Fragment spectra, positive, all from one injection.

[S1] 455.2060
69.0709:18[C5H9+] 91.0550:30[C7H7+] 97.0654:9[C6H9O+] 103.0549:16[C8H7+] 105.0705:56[C8H9+] 107.0495:8[C7H7O+] 131.0494:100[C9H7O+] 159.1169:7[C12H15+] 175.0757:9[C11H11O2+] 193.0501:7[C10H9O4+] 205.0501:12[C11H9O4+] 223.0603:7[C11H11O5+] 231.0646:16 233.1177:8[C14H17O3+] 249.0760:21[C13H13O5+] 255.1019:7[C16H15O3+] 265.0695:7 273.1137:8[C16H17O4+] 309.1127:12[C19H17O4+] 319.1207:6 335.1288:17[C21H19O4+] 369.1334:20[C21H21O6+] 387.1508:12 405.1698:28[C25H25O5+] 419.1858:9[C26H27O5+] 423.1803:23[C25H27O6+] 437.1962:32[C26H29O6+] 455.2080:35[precursor]
-> Ion formula C26H31O7+; adduct and structure open. RT 263 s.

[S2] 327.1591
91.0548:11[C7H7+] 105.0703:38[C8H9+] 113.0239:2[C5H5O3+] 163.0753:2[C10H11O2+] 194.0577:2 236.1045:3 267.1380:4[C18H19O2+] 285.1121:8[C17H17O4+] 295.1336:2[C19H19O3+] 327.1590:100[precursor]
-> Ion formula C20H23O4+; adduct and structure open. RT 264 s.

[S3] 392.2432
71.0500:6[C4H7O+] 91.0549:15[C7H7+] 95.0497:7[C6H7O+] 105.0704:100[C8H9+] 123.0807:8[C8H11O+] 129.0701:5[C10H9+] 133.0650:9[C9H9O+] 149.0963:10[C10H13O+] 151.0753:10[C9H11O2+] 167.1067:6[C10H15O2+] 281.1541:11[C19H21O2+] 299.1643:11[C19H23O3+]
-> Ion formula C22H34NO5+; adduct and structure open. RT 259 s.

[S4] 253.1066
153.0546:4[C8H9O3+] 166.0261:7 181.0496:100[C9H9O4+] 193.0860:6[C11H13O3+] 235.0965:25[C13H15O4+] 253.1069:29[precursor]
-> Ion formula C13H17O5+; adduct and structure open. RT 262 s.

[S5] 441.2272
69.0708:21[C5H9+] 91.0548:42[C7H7+] 105.0703:58[C8H9+] 131.0495:10[C9H7O+] 133.0649:5[C9H9O+] 151.0389:5[C8H7O3+] 169.0498:45[C8H9O4+] 181.0496:61[C9H9O4+] 193.0865:4[C11H13O3+] 221.0814:4[C12H13O4+] 235.0968:48[C13H15O4+] 253.1071:87[C13H17O5+] 265.0868:5[C17H13O3+] 268.0715:8 283.0962:43 301.1073:100[C17H17O5+] 337.1437:9[C21H21O4+] 339.1586:10 353.1385:10[C21H21O5+] 355.1530:20 373.1647:63[C21H25O6+] 385.1649:20[C22H25O6+] 391.1900:8 409.2015:12[C25H29O5+] 441.2280:20[precursor]
-> C26H33O6+; most likely C26H32O6 as [M+H]+. No structure assigned. RT 260 s.

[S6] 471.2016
67.0553:9[C5H7+] 71.0501:13[C4H7O+] 91.0549:40[C7H7+] 93.0708:5[C7H9+] 95.0499:10[C6H7O+] 103.0545:5[C8H7+] 105.0705:100[C8H9+] 107.0497:10[C7H7O+] 131.0495:47[C9H7O+] 133.0654:10[C9H9O+] 147.0804:4[C10H11O+] 163.0759:9[C10H11O2+] 175.0756:14[C11H11O2+] 177.1279:9[C12H17O+] 189.0552:4[C11H9O3+] 205.1228:22[C13H17O2+] 233.1173:4[C14H17O3+] 265.1432:38 295.1334:12[C19H19O3+] 349.1794:14 421.1623:4 453.1907:15[C26H29O7+]
-> Ion formula C26H31O8+; adduct and structure open. RT 261 s.

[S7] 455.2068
71.0500:8[C4H7O+] 79.0551:5[C6H7+] 85.0655:5[C5H9O+] 91.0549:67[C7H7+] 95.0498:9[C6H7O+] 103.0547:11[C8H7+] 105.0704:100[C8H9+] 131.0494:63[C9H7O+] 133.0648:13[C9H9O+] 159.1172:5[C12H15+] 175.0752:8[C11H11O2+] 177.0547:5[C10H9O3+] 179.0698:7 187.1117:5[C13H15O+] 189.0550:4[C11H9O3+] 203.0701:5 255.1015:9 273.1131:14[C16H17O4+] 293.1183:11[C19H17O3+] 301.1078:4[C17H17O5+] 311.1274:26 359.1642:5[C24H23O3+] 377.1743:13 387.1603:16[C25H23O4+] 405.1693:25 423.1790:19 437.1968:21[C26H29O6+] 455.2067:56[precursor]
-> Ion formula C26H31O7+; adduct and structure open. RT 259 s.

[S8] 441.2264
69.0708:17[C5H9+] 91.0548:27[C7H7+] 105.0704:41[C8H9+] 169.0496:55[C8H9O4+] 181.0496:78[C9H9O4+] 185.0449:5[C8H9O5+] 193.0493:4 193.0860:8[C11H13O3+] 235.0964:48 237.1126:7[C13H17O4+] 253.1071:96[C13H17O5+] 268.0729:9 283.0966:34[C17H15O4+] 291.1593:6[C17H23O4+] 301.1070:100[C17H17O5+] 355.1523:16 373.1645:64 385.1646:24[C22H25O6+] 423.2186:7[C26H31O5+] 441.2276:5[precursor]
-> C26H33O6+; most likely C26H32O6 as [M+H]+. No structure assigned. RT 262 s.

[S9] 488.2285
71.0497:4[C4H7O+] 91.0547:17[C7H7+] 103.0545:9[C8H7+] 105.0702:42[C8H9+] 107.0492:8[C7H7O+] 113.0237:9[C5H5O3+] 131.0491:100[C9H7O+] 133.0647:7[C9H9O+] 135.0443:4[C8H7O2+] 153.0546:11[C8H9O3+] 165.0181:12[C8H5O4+] 183.0283:44 209.0080:8[C9H5O6+] 219.0652:5[C12H11O4+] 221.0440:4 225.0395:13[C10H9O6+] 237.0748:27 239.0544:15 253.0485:23 255.0857:4 271.0591:7 297.0970:17[C14H17O7+] 313.0691:21 325.1060:9 367.1174:12 385.1279:20 453.1895:16 488.2302:11[precursor]
-> Ion formula C26H34NO8+; adduct and structure open. Another ion of the same compound would help confirm this. RT 264 s.

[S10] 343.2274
69.0707:9[C5H9+] 91.0550:16[C7H7+] 93.0705:5[C7H9+] 95.0861:24[C7H11+] 105.0704:100[C8H9+] 107.0860:6[C8H11+] 109.0653:5[C7H9O+] 121.1013:5[C9H13+] 123.0805:6[C8H11O+] 133.0648:8[C9H9O+] 175.0753:20[C11H11O2+] 177.1279:7[C12H17O+] 193.1587:13[C13H21O+] 195.1391:5[C12H19O2+] 325.2159:5 343.2267:32[precursor]
-> Ion formula C22H31O3+; adduct and structure open. RT 264 s.

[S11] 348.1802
91.0547:12[C7H7+] 105.0702:100[C8H9+] 133.0648:13[C9H9O+] 149.0596:5[C9H9O2+] 167.0701:6[C9H11O3+] 281.1172:10 299.1274:8 331.1534:21
-> C19H26NO5+; most likely C19H22O5 as [M+NH4]+. No structure assigned. RT 260 s.

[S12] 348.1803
91.0549:13[C7H7+] 105.0705:100[C8H9+] 133.0651:13[C9H9O+] 149.0601:4[C9H9O2+] 167.0703:6[C9H11O3+] 175.0762:4[C11H11O2+] 281.1173:10[C18H17O3+] 299.1281:9[C18H19O4+] 331.1545:19[C19H23O5+]
-> C19H26NO5+; most likely C19H22O5 as [M+NH4]+. No structure assigned. RT 263 s.

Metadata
Species: Secamone ligustrifolia
Instrument: Q Exactive
Extract: ethyl acetate (100%)
Method: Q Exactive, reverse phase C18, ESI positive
Material: leaves
Data set: sdiv ecometabolomics toydataset
Keywords: ecometabolomics
